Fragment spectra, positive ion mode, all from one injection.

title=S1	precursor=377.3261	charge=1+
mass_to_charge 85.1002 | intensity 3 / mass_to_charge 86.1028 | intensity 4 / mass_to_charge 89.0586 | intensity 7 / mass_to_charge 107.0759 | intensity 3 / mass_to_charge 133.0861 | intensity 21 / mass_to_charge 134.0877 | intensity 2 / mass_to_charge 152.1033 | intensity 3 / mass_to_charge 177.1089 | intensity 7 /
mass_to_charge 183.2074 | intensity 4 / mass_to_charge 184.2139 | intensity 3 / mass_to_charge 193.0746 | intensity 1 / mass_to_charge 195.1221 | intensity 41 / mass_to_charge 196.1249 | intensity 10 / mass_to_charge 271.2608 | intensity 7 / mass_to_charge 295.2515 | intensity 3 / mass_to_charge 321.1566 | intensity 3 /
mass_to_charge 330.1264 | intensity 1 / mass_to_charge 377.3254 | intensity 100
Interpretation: Ion C21H45O5+, likely [M+H]+ of C21H44O5; structure open. Likely class: Organooxygen compounds. Observed at 7.0 min.
Structure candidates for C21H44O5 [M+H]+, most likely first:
- 2-[2-[2-(2-tridecoxyethoxy)ethoxy]ethoxy]ethanol, CCCCCCCCCCCCCOCCOCCOCCOCCO: 0.43
- 2-[2-[2-[2-(11-methyldodecoxy)ethoxy]ethoxy]ethoxy]ethanol, CC(C)CCCCCCCCCCOCCOCCOCCOCCO: 0.05
- something else: 0.52
Assigned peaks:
- 85.1002 = C6H13+
- 195.1221 = C8H19O5+
- 271.2608 = C17H35O2+
- 377.3254 = precursor

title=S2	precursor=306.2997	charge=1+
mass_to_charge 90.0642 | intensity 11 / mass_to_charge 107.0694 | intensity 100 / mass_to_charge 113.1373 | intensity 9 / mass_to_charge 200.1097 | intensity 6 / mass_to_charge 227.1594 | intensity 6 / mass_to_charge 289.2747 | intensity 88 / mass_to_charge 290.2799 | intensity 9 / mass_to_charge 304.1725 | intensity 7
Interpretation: Ion C17H40NO3+, likely [M+NH4]+ of C17H36O3; structure open. Observed at 7.0 min.
Structure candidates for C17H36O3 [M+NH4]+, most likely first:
- 2-(2-tridecoxyethoxy)ethanol, CCCCCCCCCCCCCOCCOCCO: 0.48
- 2-[2-(11-methyldodecoxy)ethoxy]ethanol, CC(C)CCCCCCCCCCOCCOCCO: 0.08
- CCC(C)CCCCCCCCCOCCOCCO (in silico): 0.03
- something else: 0.41
Assigned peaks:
- 107.0694 = C4H11O3+
- 289.2747 = C17H37O3+

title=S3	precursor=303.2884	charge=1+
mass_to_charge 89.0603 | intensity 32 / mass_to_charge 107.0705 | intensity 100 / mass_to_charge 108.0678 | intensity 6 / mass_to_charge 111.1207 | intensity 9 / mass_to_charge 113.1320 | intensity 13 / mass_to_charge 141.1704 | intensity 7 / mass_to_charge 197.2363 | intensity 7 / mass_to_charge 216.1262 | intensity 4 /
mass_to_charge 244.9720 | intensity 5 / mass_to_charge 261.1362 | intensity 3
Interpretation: Ion C18H39O3+, likely [M+H]+ of C18H38O3; structure open. Observed at 7.3 min.
Structure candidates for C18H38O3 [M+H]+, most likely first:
- 2-(2-tetradecoxyethoxy)ethanol, CCCCCCCCCCCCCCOCCOCCO: 0.52
- something else: 0.48
Assigned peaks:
- 107.0705 = C4H11O3+
- 113.1320 = C8H17+

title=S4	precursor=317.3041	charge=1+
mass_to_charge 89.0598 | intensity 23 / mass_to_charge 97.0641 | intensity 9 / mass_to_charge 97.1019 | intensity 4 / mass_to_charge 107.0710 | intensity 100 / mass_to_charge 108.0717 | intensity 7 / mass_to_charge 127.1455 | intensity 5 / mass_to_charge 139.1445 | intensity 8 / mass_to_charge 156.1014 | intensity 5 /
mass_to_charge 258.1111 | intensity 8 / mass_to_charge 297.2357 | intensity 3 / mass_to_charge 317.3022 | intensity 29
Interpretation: Ion C19H41O3+, likely [M+H]+ of C19H40O3; structure open. Observed at 7.6 min.
Structure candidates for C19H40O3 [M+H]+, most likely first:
- 2-(2-pentadecoxyethoxy)ethanol, CCCCCCCCCCCCCCCOCCOCCO: 0.50
- 2-[2-(3,7,11-trimethyldodecoxy)ethoxy]ethanol, CC(C)CCCC(C)CCCC(C)CCOCCOCCO: 0.04
- something else: 0.46
Assigned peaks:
- 97.0641 = C6H9O+
- 97.1019 = C7H13+
- 107.0710 = C4H11O3+
- 317.3022 = precursor

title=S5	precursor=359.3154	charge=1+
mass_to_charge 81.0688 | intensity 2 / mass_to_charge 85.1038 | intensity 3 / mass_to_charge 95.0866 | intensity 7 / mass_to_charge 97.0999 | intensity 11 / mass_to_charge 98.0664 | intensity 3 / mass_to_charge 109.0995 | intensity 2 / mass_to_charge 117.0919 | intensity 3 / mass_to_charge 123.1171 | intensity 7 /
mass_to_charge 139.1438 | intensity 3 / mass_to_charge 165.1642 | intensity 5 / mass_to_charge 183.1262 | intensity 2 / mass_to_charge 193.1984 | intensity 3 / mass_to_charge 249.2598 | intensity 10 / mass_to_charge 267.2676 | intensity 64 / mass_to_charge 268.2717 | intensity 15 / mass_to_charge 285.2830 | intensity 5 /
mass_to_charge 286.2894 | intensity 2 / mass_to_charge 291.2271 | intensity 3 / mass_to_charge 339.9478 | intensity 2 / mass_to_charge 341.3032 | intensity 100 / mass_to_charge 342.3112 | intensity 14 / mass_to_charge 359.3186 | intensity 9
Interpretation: Composition C21H43O4+; not identified further. Likely class: Glycerolipids. Observed at 7.7 min.
Assigned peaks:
- 95.0866 = C7H11+
- 97.0999 = C7H13+
- 123.1171 = C9H15+
- 165.1642 = C12H21+
- 267.2676 = C18H35O+
- 341.3032 = C21H41O3+
- 359.3186 = precursor

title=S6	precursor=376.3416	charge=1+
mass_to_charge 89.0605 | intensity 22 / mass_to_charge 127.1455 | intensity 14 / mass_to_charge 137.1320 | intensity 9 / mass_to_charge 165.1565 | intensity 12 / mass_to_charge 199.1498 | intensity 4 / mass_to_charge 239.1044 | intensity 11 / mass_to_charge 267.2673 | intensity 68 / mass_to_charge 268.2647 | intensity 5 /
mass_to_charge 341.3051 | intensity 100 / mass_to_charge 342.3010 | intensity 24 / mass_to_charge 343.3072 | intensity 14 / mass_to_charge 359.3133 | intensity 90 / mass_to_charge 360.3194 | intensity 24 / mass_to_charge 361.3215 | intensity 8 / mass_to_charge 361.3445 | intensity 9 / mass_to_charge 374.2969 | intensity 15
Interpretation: Composition C21H46NO4+; not identified further. Likely class: Glycerolipids. Observed at 7.7 min.
Assigned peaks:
- 137.1320 = C10H17+
- 267.2673 = C18H35O+
- 341.3051 = C21H41O3+
- 342.3010 = C20H40NO3+
- 359.3133 = C21H43O4+

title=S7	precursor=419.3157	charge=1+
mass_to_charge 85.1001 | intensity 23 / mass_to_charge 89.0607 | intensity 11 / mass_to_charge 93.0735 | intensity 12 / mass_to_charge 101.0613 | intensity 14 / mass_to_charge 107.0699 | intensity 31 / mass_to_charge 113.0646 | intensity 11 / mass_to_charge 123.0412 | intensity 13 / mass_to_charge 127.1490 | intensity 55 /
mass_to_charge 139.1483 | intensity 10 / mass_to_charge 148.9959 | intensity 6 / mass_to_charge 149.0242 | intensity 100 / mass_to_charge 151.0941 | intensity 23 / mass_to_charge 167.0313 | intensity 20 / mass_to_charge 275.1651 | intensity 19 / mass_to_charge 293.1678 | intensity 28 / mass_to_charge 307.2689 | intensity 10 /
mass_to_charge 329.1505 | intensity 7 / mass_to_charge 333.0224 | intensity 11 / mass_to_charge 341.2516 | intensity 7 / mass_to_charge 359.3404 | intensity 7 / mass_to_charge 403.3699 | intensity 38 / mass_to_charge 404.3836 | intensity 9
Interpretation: Composition C26H43O4+; not identified further. Likely class: Benzene and substituted derivatives. Observed at 8.5 min.
Assigned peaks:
- 85.1001 = C6H13+
- 107.0699 = C4H11O3+
- 127.1490 = C9H19+
- 139.1483 = C10H19+
- 149.0242 = C8H5O3+
- 275.1651 = C17H23O3+

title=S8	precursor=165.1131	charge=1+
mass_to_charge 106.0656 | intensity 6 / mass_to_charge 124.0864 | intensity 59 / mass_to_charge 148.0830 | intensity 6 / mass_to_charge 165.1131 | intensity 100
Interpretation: Composition C8H13N4+; not identified further. Observed at 9.1 min.
Assigned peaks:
- 106.0656 = C7H8N+
- 124.0864 = C6H10N3+
- 165.1131 = precursor

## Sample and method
Instrument: maXis
Run type: blank
Dataset: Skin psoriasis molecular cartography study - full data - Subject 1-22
Tags: Skin, Psoriasis
Accession: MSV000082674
